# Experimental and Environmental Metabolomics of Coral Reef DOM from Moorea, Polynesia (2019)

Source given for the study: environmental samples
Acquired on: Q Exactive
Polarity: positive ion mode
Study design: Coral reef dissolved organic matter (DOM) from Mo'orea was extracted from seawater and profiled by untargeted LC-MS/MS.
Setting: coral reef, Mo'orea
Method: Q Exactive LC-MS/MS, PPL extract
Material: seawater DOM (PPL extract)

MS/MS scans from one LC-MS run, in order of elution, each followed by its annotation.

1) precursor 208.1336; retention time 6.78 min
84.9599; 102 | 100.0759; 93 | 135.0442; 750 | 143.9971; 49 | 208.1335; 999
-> Composition C12H18NO2+; not identified further. Class: Benzene and substituted derivatives.
Fragment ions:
208.1335 C12H18NO2+ precursor
135.0442 C8H7O2+ (C4H11N lost)
100.0759 C5H10NO+ (C7H8O lost)

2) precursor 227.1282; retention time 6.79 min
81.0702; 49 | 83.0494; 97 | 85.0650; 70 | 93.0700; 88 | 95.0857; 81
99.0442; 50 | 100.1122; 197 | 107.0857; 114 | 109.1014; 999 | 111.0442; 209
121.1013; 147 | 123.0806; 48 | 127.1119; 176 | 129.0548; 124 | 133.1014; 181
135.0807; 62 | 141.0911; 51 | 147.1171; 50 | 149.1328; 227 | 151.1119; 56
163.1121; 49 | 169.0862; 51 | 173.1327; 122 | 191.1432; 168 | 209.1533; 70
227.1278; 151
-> Likely formula C12H18O4 ([M+H]+, ion C12H19O4+).
Fragment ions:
227.1278 C12H19O4+ precursor
169.0862 C9H13O3+ (C3H6O lost)
163.1121 C11H15O+ (CH2O2 + H2O lost)
151.1119 C10H15O+ (C2H4O3 lost)
149.1328 C11H17+ (CH2O4 lost)
147.1171 C11H15+ (CH4O4 lost)
141.0911 C8H13O2+ (C4H6O2 lost)
135.0807 C9H11O+ (C3H8O3 lost)
133.1014 C10H13+ (C2H6O4 lost)
129.0548 C6H9O3+ (C6H10O lost)
127.1119 C8H15O+ (C4H4O3 lost)
123.0806 C8H11O+ (C4H8O3 lost)
121.1013 C9H13+ (C3H6O4 lost)
111.0442 C6H7O2+ (C6H12O2 lost)
109.1014 C8H13+ (C4H6O4 lost)
107.0857 C8H11+ (C4H8O4 lost)
99.0442 C5H7O2+ (C7H12O2 lost)
95.0857 C7H11+ (C5H8O4 lost)
93.0700 C7H9+ (C5H10O4 lost)
85.0650 C5H9O+ (C7H10O3 lost)
83.0494 C5H7O+ (C7H12O3 lost)
81.0702 C6H9+ (C6H10O4 lost)

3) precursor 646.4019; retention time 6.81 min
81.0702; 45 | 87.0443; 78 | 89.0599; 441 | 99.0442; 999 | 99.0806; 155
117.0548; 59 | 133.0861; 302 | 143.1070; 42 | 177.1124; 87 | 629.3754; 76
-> Likely formula C29H56O14 ([M+NH4]+, ion C29H60NO14+).
Structure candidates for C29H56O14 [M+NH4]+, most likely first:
21% C#CCOCCOCCOCCOCCOCCOCCOCCOCCOCCOCCOCCOCCOCCO
79% something else
Fragment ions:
629.3754 C29H57O14+ (NH3 lost)
177.1124 C8H17O4+
143.1070 C8H15O2+
133.0861 C6H13O3+
117.0548 C5H9O3+
99.0806 C6H11O+
99.0442 C5H7O2+
89.0599 C4H9O2+
87.0443 C4H7O2+
81.0702 C6H9+

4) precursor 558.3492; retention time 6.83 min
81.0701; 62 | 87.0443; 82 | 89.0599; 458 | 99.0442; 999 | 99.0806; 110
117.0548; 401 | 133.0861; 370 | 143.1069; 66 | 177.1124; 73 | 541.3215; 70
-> Likely formula C25H48O12 ([M+NH4]+, ion C25H52NO12+).
Fragment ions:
541.3215 C25H49O12+ (NH3 lost)
177.1124 C8H17O4+
143.1069 C8H15O2+
133.0861 C6H13O3+
117.0548 C5H9O3+
99.0806 C6H11O+
99.0442 C5H7O2+
89.0599 C4H9O2+
87.0443 C4H7O2+
81.0701 C6H9+

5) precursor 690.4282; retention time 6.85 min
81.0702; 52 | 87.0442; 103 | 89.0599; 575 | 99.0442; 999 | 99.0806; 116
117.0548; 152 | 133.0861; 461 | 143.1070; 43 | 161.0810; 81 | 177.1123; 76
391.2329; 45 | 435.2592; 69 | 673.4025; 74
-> Likely formula C31H60O15 ([M+NH4]+, ion C31H64NO15+). Class: Organooxygen compounds.
Structure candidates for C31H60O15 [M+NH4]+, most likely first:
19% C#CCOCCOCCOCCOCCOCCOCCOCCOCCOCCOCCOCCOCCOCCOCCO
6% C=CC(=O)OCCOCCOCCOCCOCCOCCOCCOCCOCCOCCOCCOCCOCCOCC
75% something else
Fragment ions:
673.4025 C31H61O15+ (NH3 lost)
177.1123 C8H17O4+
161.0810 C7H13O4+
143.1070 C8H15O2+
133.0861 C6H13O3+
117.0548 C5H9O3+
99.0806 C6H11O+
99.0442 C5H7O2+
89.0599 C4H9O2+
87.0442 C4H7O2+
81.0702 C6H9+

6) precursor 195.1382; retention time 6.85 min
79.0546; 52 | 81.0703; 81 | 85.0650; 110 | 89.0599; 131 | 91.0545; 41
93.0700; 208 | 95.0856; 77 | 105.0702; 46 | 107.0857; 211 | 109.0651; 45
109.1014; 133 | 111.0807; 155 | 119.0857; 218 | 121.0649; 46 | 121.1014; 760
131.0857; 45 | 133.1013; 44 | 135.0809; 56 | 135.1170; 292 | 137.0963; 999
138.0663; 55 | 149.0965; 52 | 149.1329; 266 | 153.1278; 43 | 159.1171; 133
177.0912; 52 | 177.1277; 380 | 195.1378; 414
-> Composition C12H19O2+; not identified further.
Fragment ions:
195.1378 C12H19O2+ precursor
177.1277 C12H17O+ (H2O lost)
159.1171 C12H15+ (2 H2O lost)
153.1278 C10H17O+ (C2H2O lost)
149.1329 C11H17+ (CH2O2 lost)
149.0965 C10H13O+ (C2H6O lost)
137.0963 C9H13O+ (C3H6O lost)
135.1170 C10H15+ (C2H4O2 lost)
135.0809 C9H11O+ (C3H8O lost)
133.1013 C10H13+ (C2H6O2 lost)
131.0857 C10H11+ (C2H8O2 lost)
121.1014 C9H13+ (C3H6O2 lost)
121.0649 C8H9O+ (C4H10O lost)
119.0857 C9H11+ (C3H8O2 lost)
111.0807 C7H11O+ (C5H8O lost)
109.1014 C8H13+ (C4H6O2 lost)
109.0651 C7H9O+ (C5H10O lost)
107.0857 C8H11+ (C4H8O2 lost)
105.0702 C8H9+ (C4H10O2 lost)
95.0856 C7H11+ (C5H8O2 lost)
93.0700 C7H9+ (C5H10O2 lost)
91.0545 C7H7+ (C5H12O2 lost)
85.0650 C5H9O+ (C7H10O lost)
81.0703 C6H9+ (C6H10O2 lost)
79.0546 C6H7+ (C6H12O2 lost)

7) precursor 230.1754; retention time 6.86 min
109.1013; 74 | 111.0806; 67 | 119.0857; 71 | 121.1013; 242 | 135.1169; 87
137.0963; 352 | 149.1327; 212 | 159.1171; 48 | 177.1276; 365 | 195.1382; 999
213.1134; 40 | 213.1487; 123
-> Likely formula C12H20O3 ([M+NH4]+, ion C12H24NO3+).
Fragment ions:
213.1487 C12H21O3+ (NH3 lost)
195.1382 C12H19O2+ (H2O + NH3 lost)
177.1276 C12H17O+ (2 H2O + NH3 lost)
159.1171 C12H15+ (H9NO3 lost)
149.1327 C11H17+ (CH7NO3 lost)
137.0963 C9H13O+ (C3H11NO2 lost)
135.1169 C10H15+ (C2H9NO3 lost)
121.1013 C9H13+ (C3H11NO3 lost)
119.0857 C9H11+ (C3H13NO3 lost)
111.0806 C7H11O+ (C5H13NO2 lost)
109.1013 C8H13+ (C4H11NO3 lost)

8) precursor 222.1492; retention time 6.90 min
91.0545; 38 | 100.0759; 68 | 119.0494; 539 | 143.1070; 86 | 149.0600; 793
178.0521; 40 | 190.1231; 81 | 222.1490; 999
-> Composition C13H20NO2+; not identified further.
Fragment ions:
222.1490 C13H20NO2+ precursor
190.1231 C12H16NO+ (CH4O lost)
149.0600 C9H9O2+ (C4H11N lost)
143.1070 C8H15O2+ (C5H5N lost)
119.0494 C8H7O+ (C5H13NO lost)
100.0759 C5H10NO+ (C8H10O lost)
91.0545 C7H7+ (C6H13NO2 lost)

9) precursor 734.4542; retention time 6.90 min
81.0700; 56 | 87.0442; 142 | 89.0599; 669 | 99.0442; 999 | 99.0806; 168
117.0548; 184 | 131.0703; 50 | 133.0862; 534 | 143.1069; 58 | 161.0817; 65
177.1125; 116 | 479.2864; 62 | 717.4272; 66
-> Likely formula C33H64O16 ([M+NH4]+, ion C33H68NO16+).
Fragment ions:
717.4272 C33H65O16+ (NH3 lost)
177.1125 C8H17O4+
161.0817 C7H13O4+
143.1069 C8H15O2+
133.0862 C6H13O3+
131.0703 C6H11O3+
117.0548 C5H9O3+
99.0806 C6H11O+
99.0442 C5H7O2+
89.0599 C4H9O2+
87.0442 C4H7O2+
81.0700 C6H9+

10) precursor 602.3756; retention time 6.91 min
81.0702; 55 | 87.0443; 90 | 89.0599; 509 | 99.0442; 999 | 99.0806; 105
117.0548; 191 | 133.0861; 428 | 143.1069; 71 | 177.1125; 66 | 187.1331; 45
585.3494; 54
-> Likely formula C27H52O13 ([M+NH4]+, ion C27H56NO13+).
Fragment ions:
585.3494 C27H53O13+ (NH3 lost)
187.1331 C10H19O3+
177.1125 C8H17O4+
143.1069 C8H15O2+
133.0861 C6H13O3+
117.0548 C5H9O3+
99.0806 C6H11O+
99.0442 C5H7O2+
89.0599 C4H9O2+
87.0443 C4H7O2+
81.0702 C6H9+

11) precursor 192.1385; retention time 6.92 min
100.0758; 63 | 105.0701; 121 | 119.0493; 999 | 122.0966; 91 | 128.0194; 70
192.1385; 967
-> Composition C12H18NO+; not identified further.
Fragment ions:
192.1385 C12H18NO+ precursor
122.0966 C8H12N+ (C4H6O lost)
119.0493 C8H7O+ (C4H11N lost)
105.0701 C8H9+ (C4H9NO lost)
100.0758 C5H10NO+ (C7H8 lost)

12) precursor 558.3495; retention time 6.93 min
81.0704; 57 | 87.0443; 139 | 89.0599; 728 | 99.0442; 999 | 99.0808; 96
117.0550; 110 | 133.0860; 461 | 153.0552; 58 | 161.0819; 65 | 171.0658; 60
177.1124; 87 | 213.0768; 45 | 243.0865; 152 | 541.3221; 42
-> Likely formula C25H48O12 ([M+NH4]+, ion C25H52NO12+).
Fragment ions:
541.3221 C25H49O12+ (NH3 lost)
243.0865 C11H15O6+
213.0768 C10H13O5+
177.1124 C8H17O4+
171.0658 C8H11O4+
161.0819 C7H13O4+
153.0552 C8H9O3+
133.0860 C6H13O3+
117.0550 C5H9O3+
99.0808 C6H11O+
99.0442 C5H7O2+
89.0599 C4H9O2+
87.0443 C4H7O2+
81.0704 C6H9+
